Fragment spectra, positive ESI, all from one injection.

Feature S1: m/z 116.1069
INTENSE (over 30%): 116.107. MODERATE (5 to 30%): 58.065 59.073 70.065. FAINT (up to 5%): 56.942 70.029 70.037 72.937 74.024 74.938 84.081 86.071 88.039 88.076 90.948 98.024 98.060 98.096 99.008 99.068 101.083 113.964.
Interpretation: Ion formula C6H14NO+; adduct and structure open. Observed at 142 s.
Fragment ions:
- 116.107 C6H14NO+ precursor
- 98.096 C6H12N+ (loss of H2O)
- 88.076 C4H10NO+ (loss of C2H4)
- 84.081 C5H10N+ (loss of CH4O)
- 70.065 C4H8N+ (loss of C2H6O)
- 58.065 C3H8N+ (loss of C3H6O)

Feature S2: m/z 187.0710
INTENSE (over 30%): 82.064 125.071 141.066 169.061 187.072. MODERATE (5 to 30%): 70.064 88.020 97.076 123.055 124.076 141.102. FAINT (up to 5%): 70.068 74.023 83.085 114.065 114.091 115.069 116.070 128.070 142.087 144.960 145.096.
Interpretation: Likely formula C7H10N2O4 ([M+H]+, ion C7H11N2O4+). Observed at 143 s.
Fragment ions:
- 187.072 C7H11N2O4+ precursor
- 169.061 C7H9N2O3+ (loss of H2O)
- 141.066 C6H9N2O2+ (loss of CH2O2)
- 125.071 C6H9N2O+ (loss of CH2O3)
- 123.055 C6H7N2O+ (loss of CH2O2 + H2O)
- 116.070 C5H10NO2+ (loss of C2HNO2)
- 97.076 C5H9N2+ (loss of C2H2O4)

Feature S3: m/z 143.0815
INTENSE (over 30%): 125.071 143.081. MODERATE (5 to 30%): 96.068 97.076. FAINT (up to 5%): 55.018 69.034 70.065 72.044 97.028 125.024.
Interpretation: Likely formula C6H10N2O2 ([M+H]+, ion C6H11N2O2+). Observed at 143 s.
Fragment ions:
- 143.081 C6H11N2O2+ precursor
- 125.071 C6H9N2O+ (loss of H2O)
- 97.076 C5H9N2+ (loss of CH2O2)
- 97.028 C5H5O2+ (loss of CH6N2)
Possible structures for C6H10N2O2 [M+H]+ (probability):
- [5-(hydrazinylmethyl)furan-2-yl]methanol, NNCc1ccc(CO)o1 0.10
- 1-(1-methylimidazol-4-yl)ethane-1,2-diol, Cn1cnc(C(O)CO)c1 0.09
- not listed 0.81

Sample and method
Organism: Homo sapiens
Run details: method: LC-MS/MS positive, data-dependent MS2 setting IE1; treatment: nonsmokers; material: urine
Project: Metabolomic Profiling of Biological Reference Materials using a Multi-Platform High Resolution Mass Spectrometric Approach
